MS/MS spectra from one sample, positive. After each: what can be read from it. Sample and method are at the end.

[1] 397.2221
97.101 (24, C7H13+), 107.085 (26, C8H11+), 109.101 (15, C8H13+), 119.086 (13, C9H11+), 124.039 (18), 133.101 (20), 135.080 (15, C9H11O+), 145.101 (14, C11H13+), 173.133 (19, C13H17+), 187.148 (16, C14H19+), 191.143 (31, C13H19O+), 205.159 (36, C14H21O+), 233.154 (36, C15H21O2+), 297.185 (29, C20H25O2+), 315.195 (69, C20H27O3+), 325.179 (22, C21H25O3+), 333.206 (39, C20H29O4+), 343.190 (51, C21H27O4+), 351.216 (82, C20H31O5+), 361.201 (90, C21H29O5+), 379.212 (100, C21H31O6+), 380.212 (14)
What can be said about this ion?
Ion formula C21H33O7+; adduct and structure open. tR 3.1 min.

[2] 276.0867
86.095 (7), 121.038 (9), 132.100 (7), 138.055 (20, C7H8NO2+), 184.076 (8, C12H10NO+), 186.092 (10, C12H12NO+), 190.050 (13, C10H8NO3+), 203.070 (9, C12H11O3+), 212.071 (20, C13H10NO2+), 217.159 (8), 226.050 (7, C13H8NO3+), 230.081 (28, C13H12NO3+), 231.065 (21, C13H11O4+), 232.097 (13, C13H14NO3+), 233.081 (27, C13H13O4+), 235.061 (10, C12H11O5+), 235.169 (23), 240.065 (9, C14H10NO3+), 257.080 (9), 258.076 (72, C14H12NO4+), 259.059 (22), 276.087 (100, C14H14NO5+ (precursor))
What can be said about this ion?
Likely formula C14H13NO5 ([M+H]+, ion C14H14NO5+). tR 3.2 min.

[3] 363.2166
71.049 (25, C4H7O+), 95.049 (28, C6H7O+), 109.101 (41, C8H13+), 119.086 (27, C9H11+), 123.044 (54, C7H7O2+), 125.096 (35, C8H13O+), 133.101 (28), 143.106 (30, C8H15O2+), 145.101 (59, C11H13+), 187.148 (50, C14H19+), 205.159 (39, C14H21O+), 239.143 (26), 241.122 (32), 257.154 (30, C17H21O2+), 259.133 (59, C16H19O3+), 270.207 (26), 275.164 (31, C17H23O3+), 309.185 (33, C21H25O2+), 327.195 (89, C21H27O3+), 344.243 (44), 345.206 (82, C21H29O4+), 363.217 (100, C21H31O5+ (precursor))
Which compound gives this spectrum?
Ion formula C21H31O5+; adduct and structure open. tR 3.2 min.

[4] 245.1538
67.054 (8, C5H7+), 70.065 (10), 85.065 (9, C5H9O+), 107.086 (8, C8H11+), 120.081 (10), 125.096 (7, C8H13O+), 143.086 (15, C11H11+), 145.101 (7, C11H13+), 152.071 (15), 157.101 (29, C12H13+), 159.080 (19, C11H11O+), 161.096 (7, C11H13O+), 173.096 (70, C12H13O+), 175.148 (7, C13H19+), 185.096 (9, C13H13O+), 185.133 (33, C14H17+), 189.091 (14, C12H13O2+), 199.148 (21, C15H19+), 203.107 (10, C13H15O2+), 217.158 (9, C15H21O+), 227.144 (21, C16H19O+), 245.154 (100, C16H21O2+ (precursor))
What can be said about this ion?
Precursor ion composition C16H21O2+; no structure assigned. tR 3.2 min.

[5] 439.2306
96.046 (2), 151.073 (1), 165.090 (1), 195.100 (1), 263.162 (2, C14H24NaO3+), 277.177 (1), 279.159 (1), 305.172 (4, C16H26NaO4+), 318.178 (1), 321.167 (3, C16H26NaO5+), 332.201 (1), 335.184 (2, C17H28NaO5+), 402.197 (1), 403.210 (1), 404.259 (1), 408.066 (1), 420.206 (1), 420.254 (1), 421.220 (27, C21H34NaO7+), 422.221 (3), 422.269 (9), 439.230 (100, C21H36NaO8+ (precursor))
Best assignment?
Ion formula C21H36NaO8+; adduct and structure open. tR 3.3 min.

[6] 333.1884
81.070 (3), 97.040 (5, C4H5N2O+), 121.065 (5, C8H9O+), 123.117 (3), 163.073 (100, C6H7N6+), 164.075 (3), 165.088 (18, C6H9N6+), 177.088 (8, C7H9N6+), 195.099 (28), 202.108 (3), 207.099 (5), 225.110 (53), 226.112 (3), 239.125 (13, C9H15N6O2+), 270.043 (4), 271.151 (4), 288.051 (5), 289.049 (3), 293.058 (8), 301.162 (5, C11H21N6O4+), 314.176 (4), 315.050 (2)
Best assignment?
Likely formula C12H24N6O5 ([M+H]+, ion C12H25N6O5+). tR 3.3 min.
Candidates for C12H24N6O5 [M+H]+, with the chance of each: COCN(COC)c1nc(NCO)nc(N(COC)COC)n1 (0.47); COCNc1nc(N(CO)COC)nc(N(COC)COC)n1 (0.30); other (0.23)

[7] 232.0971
69.070 (5, C5H9+), 105.070 (4, C8H9+), 119.086 (4, C9H11+), 130.065 (4, C9H8N+), 136.016 (4), 144.081 (46, C10H10N+), 145.101 (4, C11H13+), 146.060 (4, C9H8NO+), 158.060 (4, C10H8NO+), 158.096 (24, C11H12N+), 160.076 (11, C10H10NO+), 168.081 (10, C12H10N+), 174.091 (4, C11H12NO+), 185.132 (5), 186.091 (22, C12H12NO+), 188.071 (5, C11H10NO2+), 196.076 (35, C13H10NO+), 204.102 (4, C12H14NO2+), 213.127 (8), 214.086 (44, C13H12NO2+), 215.143 (4), 232.097 (100, C13H14NO3+ (precursor))
What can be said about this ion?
Likely formula C13H13NO3 ([M+H]+, ion C13H14NO3+). tR 3.1 min.

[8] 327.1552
84.081 (9, C5H10N+), 95.086 (1), 150.091 (4, C9H12NO+), 168.102 (26, C9H14NO2+), 170.118 (4, C9H16NO2+), 178.086 (1), 188.092 (2), 196.097 (10, C10H14NO3+), 198.076 (3, C9H12NO4+), 235.144 (2), 253.155 (11, C13H21N2O3+), 281.150 (71, C14H21N2O4+), 282.153 (7), 299.160 (67, C14H23N2O5+), 300.164 (6), 309.145 (30, C15H21N2O5+), 310.147 (3), 327.155 (100, C15H23N2O6+ (precursor))
What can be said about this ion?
Ion formula C15H23N2O6+; adduct and structure open. tR 3.3 min.

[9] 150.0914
67.054 (1, C5H7+), 68.050 (1, C4H6N+), 79.054 (1, C6H7+), 80.049 (3, C5H6N+), 81.070 (1, C6H9+), 83.049 (2, C5H7O+), 87.004 (3), 91.054 (1, C7H7+), 93.070 (2, C7H9+), 94.065 (1, C6H8N+), 95.049 (1, C6H7O+), 95.086 (1, C7H11+), 105.033 (2, C7H5O+), 105.070 (3, C8H9+), 106.065 (17, C7H8N+), 107.085 (1, C8H11+), 121.065 (2, C8H9O+), 122.096 (7, C8H12N+), 123.080 (2, C8H11O+), 132.045 (1), 132.081 (2, C9H10N+), 150.091 (100, C9H12NO+ (precursor))
What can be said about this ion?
Ion formula C9H12NO+; adduct and structure open. Possibly formed in the source. tR 3.1 min.

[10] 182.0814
80.049 (23, C5H6N+), 81.070 (3), 95.049 (2), 113.964 (10), 122.060 (100, C7H8NO+), 123.044 (4), 123.063 (5), 131.974 (5), 137.096 (2), 140.071 (12, C7H10NO2+), 141.959 (3), 159.969 (4), 164.070 (8, C9H10NO2+), 165.091 (3), 182.081 (16, C9H12NO3+ (precursor))
What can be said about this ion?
Likely formula C9H11NO3 ([M+H]+, ion C9H12NO3+). tR 3.1 min.

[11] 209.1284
112.039 (3), 120.081 (2), 121.028 (3), 123.092 (5, C7H11N2+), 131.085 (3), 145.101 (2), 149.096 (3), 149.107 (9, C9H13N2+), 151.039 (4), 153.066 (25, C7H9N2O2+), 163.123 (74, C10H15N2+), 164.070 (2), 164.127 (4), 167.070 (4), 181.134 (3), 191.070 (8), 191.118 (100, C11H15N2O+), 192.122 (7), 209.129 (99, C11H17N2O2+ (precursor))
Annotation?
Ion formula C11H17N2O2+; adduct and structure open. tR 3.0 min.

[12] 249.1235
69.070 (3), 71.049 (2), 81.070 (1), 86.096 (32, C5H12N+), 119.086 (1), 136.039 (68, C7H6NO2+), 137.043 (2), 148.039 (7, C8H6NO2+), 162.019 (3), 176.058 (2), 180.029 (7), 185.132 (2), 189.127 (1), 196.039 (4), 203.144 (2), 204.102 (9, C12H14NO2+), 208.095 (2), 213.127 (2), 231.114 (26, C13H15N2O2+), 231.138 (5), 232.097 (6, C13H14NO3+), 249.124 (100, C13H17N2O3+ (precursor))
Identity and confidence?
Likely formula C13H16N2O3 ([M+H]+, ion C13H17N2O3+). tR 3.2 min.
Candidates for C13H16N2O3 [M+H]+, with the chance of each: CCC(C)C1NC(=O)c2cccc(O)c2NC1=O (in silico) (0.07); CC(C)CC1NC(=O)c2cccc(O)c2NC1=O (in silico) (0.05); other (0.88)

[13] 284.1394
57.070 (2), 70.065 (2), 81.070 (3), 95.086 (2), 123.117 (3), 129.102 (4), 130.065 (100, C9H8N+), 131.069 (4), 132.081 (6, C9H10N+), 150.091 (4), 159.092 (3, C10H11N2+), 170.060 (11, C11H8NO+), 202.108 (3), 243.077 (3), 260.087 (3), 267.113 (4), 284.139 (28, C16H18N3O2+ (precursor))
Annotation?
[M+H]+ of C16H17N3O2. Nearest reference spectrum cyclo(L-Trp-L-Pro), O=C1NC(Cc2c[nH]c3ccccc23)C(=O)N2CCCC12; the fit is partial, so an isomer is as likely. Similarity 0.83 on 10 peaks. tR 3.2 min.

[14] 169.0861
69.034 (71, C4H5O+), 69.070 (9, C5H9+), 81.070 (15, C6H9+), 85.028 (10, C4H5O2+), 86.096 (8), 95.086 (16, C7H11+), 107.086 (8, C8H11+), 109.028 (8, C6H5O2+), 109.065 (15, C7H9O+), 109.101 (12), 113.060 (20, C6H9O2+), 123.044 (17, C7H7O2+), 123.081 (35, C8H11O+), 123.117 (10), 125.060 (12, C7H9O2+), 127.075 (93, C7H11O2+), 133.101 (10), 141.055 (11, C7H9O3+), 151.075 (100, C9H11O2+), 151.111 (11), 153.055 (15, C8H9O3+), 169.086 (48, C9H13O3+ (precursor))
What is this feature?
Likely formula C9H12O3 ([M+H]+, ion C9H13O3+). tR 3.3 min.

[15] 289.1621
69.070 (2), 81.070 (3), 113.060 (3), 123.117 (4), 139.073 (4), 145.050 (3), 151.073 (79), 152.070 (12), 165.088 (95), 166.093 (3), 193.049 (2), 195.099 (100, C7H11N6O+), 196.102 (4), 202.108 (3), 205.050 (9), 227.125 (6, C8H15N6O2+), 233.043 (2), 243.065 (3), 249.110 (5), 257.135 (6, C9H17N6O3+), 271.060 (8)
Best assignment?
Likely formula C10H20N6O4 ([M+H]+, ion C10H21N6O4+). tR 3.1 min.
Candidates for C10H20N6O4 [M+H]+, with the chance of each: COCN(CO)c1nc(N)nc(N(COC)COC)n1 (0.50); COCNc1nc(NCOC)nc(N(CO)COC)n1 (0.13); other (0.37)

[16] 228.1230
69.070 (14, C5H9+), 84.081 (7, C5H10N+), 86.096 (14, C5H12N+), 97.991 (6), 99.044 (8, C5H7O2+), 107.086 (5, C8H11+), 109.065 (4, C7H9O+), 112.076 (6, C6H10NO+), 116.107 (6, C6H14NO+), 125.023 (9, C6H5O3+), 142.050 (9, C6H8NO3+), 142.086 (5, C7H12NO2+), 143.107 (8, C8H15O2+), 149.096 (6, C10H13O+), 153.066 (10), 165.089 (22), 168.102 (34, C9H14NO2+), 192.102 (9, C11H14NO2+), 195.099 (5), 210.112 (100, C11H16NO3+), 211.115 (6), 228.123 (26, C11H18NO4+ (precursor))
What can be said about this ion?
Likely formula C11H17NO4 ([M+H]+, ion C11H18NO4+). tR 3.0 min.

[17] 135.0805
53.039 (4), 67.054 (3), 77.039 (2), 79.054 (56, C6H7+), 80.057 (4), 91.054 (18, C7H7+), 93.070 (17, C7H9+), 95.049 (8, C6H7O+), 105.070 (12, C8H9+), 106.065 (9), 106.073 (2), 107.049 (43, C7H7O+), 107.086 (100, C8H11+), 108.044 (5), 108.053 (2), 108.089 (7), 109.065 (5, C7H9O+), 117.070 (3), 118.065 (12), 123.044 (11), 125.060 (17), 135.081 (29, C9H11O+ (precursor))
Annotation?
Ion formula C9H11O+; adduct and structure open. tR 3.3 min.

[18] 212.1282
57.070 (6, C4H9+), 96.044 (2), 107.086 (2), 127.039 (2, C6H7O3+), 128.070 (2, C6H10NO2+), 129.055 (2, C6H9O3+), 135.081 (2), 139.039 (2, C7H7O3+), 140.034 (3, C6H6NO3+), 140.071 (1), 152.107 (11, C9H14NO+), 153.091 (2), 156.065 (5, C7H10NO3+), 167.107 (7, C10H15O2+), 170.081 (3, C8H12NO3+), 180.102 (46, C10H14NO2+), 181.105 (3), 184.133 (3, C10H18NO2+), 185.117 (5, C10H17O3+), 194.117 (5, C11H16NO2+), 195.102 (2, C11H15O3+), 212.128 (100, C11H18NO3+ (precursor))
What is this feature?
Likely formula C11H17NO3 ([M+H]+, ion C11H18NO3+). tR 3.2 min.

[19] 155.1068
55.055 (21, C4H7+), 58.065 (16), 67.054 (47, C5H7+), 69.070 (12, C5H9+), 71.049 (22, C4H7O+), 71.086 (32, C5H11+), 72.937 (21), 85.028 (34, C4H5O2+), 93.070 (20, C7H9+), 95.049 (12, C6H7O+), 95.086 (100, C7H11+), 99.081 (21, C6H11O+), 109.029 (13), 109.101 (57, C8H13+), 113.964 (55), 119.086 (14, C9H11+), 127.039 (20), 128.107 (18), 131.974 (34), 137.023 (34), 137.096 (19, C9H13O+), 155.107 (16, C9H15O2+ (precursor))
Identity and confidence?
Ion formula C9H15O2+; adduct and structure open. tR 3.3 min.
Candidates, with the chance of each: 5-pentyl-3H-furan-2-one, CCCCCC1=CCC(=O)O1 as [M+H]+ (0.10); 4-oxononanoic acid, CCCCCC(=O)CCC(=O)O as [M+H-H2O]+ (0.06); other (0.84)

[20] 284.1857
69.034 (17, C4H5O+), 81.070 (17, C6H9+), 85.028 (28, C4H5O2+), 105.070 (25, C8H9+), 119.086 (16, C9H11+), 123.117 (24, C9H15+), 143.085 (19, C11H11+), 145.101 (48, C11H13+), 147.117 (80), 157.101 (19, C12H13+), 159.080 (46), 163.112 (24, C11H15O+), 185.132 (25, C14H17+), 195.117 (40, C15H15+), 202.107 (17, C9H16NO4+), 203.143 (15, C14H19O+), 213.127 (100, C15H17O+), 214.131 (10), 231.138 (58, C15H19O2+), 249.148 (28, C15H21O3+), 267.113 (31), 284.186 (26, C15H26NO4+ (precursor))
Annotation?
Likely formula C15H22O4 ([M+NH4]+, ion C15H26NO4+). tR 3.1 min.

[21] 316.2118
102.091 (71), 116.107 (22), 123.117 (25, C9H15+), 151.073 (11), 156.138 (36, C9H18NO+), 157.101 (14, C12H13+), 163.073 (19), 173.096 (64, C12H13O+), 175.112 (14), 185.132 (29, C14H17+), 203.107 (28, C13H15O2+), 216.123 (29, C10H18NO4+), 217.159 (22, C15H21O+), 227.143 (25, C16H19O+), 245.154 (93, C16H21O2+), 246.157 (12), 251.996 (20), 263.164 (100, C16H23O3+), 264.168 (13), 283.108 (11), 284.111 (51), 316.212 (98, C16H30NO5+ (precursor))
What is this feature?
Ion formula C16H30NO5+; adduct and structure open. tR 3.1 min.

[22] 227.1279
69.070 (16, C5H9+), 95.085 (22, C7H11+), 107.085 (9, C8H11+), 109.065 (13, C7H9O+), 113.060 (20, C6H9O2+), 131.086 (16, C10H11+), 135.080 (9, C9H11O+), 149.096 (17, C10H13O+), 150.091 (46), 151.095 (11), 153.066 (7), 159.080 (12, C11H11O+), 163.112 (12, C11H15O+), 165.089 (12), 168.102 (9), 177.091 (26, C11H13O2+), 181.122 (43, C11H17O2+), 191.107 (45, C12H15O2+), 195.101 (8, C11H15O3+), 209.117 (77, C12H17O3+), 210.111 (14), 227.128 (100, C12H19O4+ (precursor))
Which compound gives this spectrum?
Likely formula C12H18O4 ([M+H]+, ion C12H19O4+). tR 3.1 min.

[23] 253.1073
69.034 (5, C4H5O+), 81.071 (2), 95.085 (2), 107.086 (2), 119.086 (3), 125.060 (12, C7H9O2+), 129.055 (3), 133.101 (2), 149.060 (2), 151.039 (100, C8H7O3+), 152.042 (5), 167.070 (10, C9H11O3+), 175.148 (3), 189.091 (3), 191.070 (13, C11H11O3+), 193.050 (13, C10H9O4+), 199.148 (2), 217.086 (7, C13H13O3+), 217.159 (5), 234.124 (5), 235.095 (8), 235.168 (6)
Identity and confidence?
Likely formula C13H16O5 ([M+H]+, ion C13H17O5+). tR 3.2 min.

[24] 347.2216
71.049 (95, C4H7O+), 95.086 (18, C7H11+), 99.044 (44, C5H7O2+), 109.101 (38, C8H13+), 119.086 (32, C9H11+), 133.101 (23), 145.101 (54, C11H13+), 153.066 (35), 157.101 (17, C12H13+), 159.117 (24, C12H15+), 187.148 (100, C14H19+), 201.164 (26, C15H21+), 209.129 (42), 225.127 (17), 243.138 (23, C16H19O2+), 252.196 (17), 270.207 (33), 311.200 (36, C21H27O2+), 328.248 (48), 329.212 (94, C21H29O3+), 330.213 (18), 347.218 (39, C21H31O4+ (precursor))
Which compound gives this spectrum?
Best formula C21H30O4 as [M+H]+; not identified further. tR 3.2 min.

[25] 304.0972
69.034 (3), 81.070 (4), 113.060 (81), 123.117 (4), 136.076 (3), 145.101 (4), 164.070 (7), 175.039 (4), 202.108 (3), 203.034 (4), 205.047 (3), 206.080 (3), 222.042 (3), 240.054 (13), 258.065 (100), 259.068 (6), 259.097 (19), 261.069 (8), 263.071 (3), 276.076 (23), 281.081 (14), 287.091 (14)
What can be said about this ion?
Not annotated. tR 3.3 min.

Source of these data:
Organism or sample type: Alternaria
Mass spectrometer: Q Exactive
Preparation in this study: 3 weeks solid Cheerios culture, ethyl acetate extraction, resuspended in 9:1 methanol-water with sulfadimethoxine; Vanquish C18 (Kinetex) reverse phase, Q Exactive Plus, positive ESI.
Material: fungal culture extract
Extract: ethyl acetate
Time: 3 weeks
Method: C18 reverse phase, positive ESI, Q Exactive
Title: Chemical and Genetic Fungal Diversity
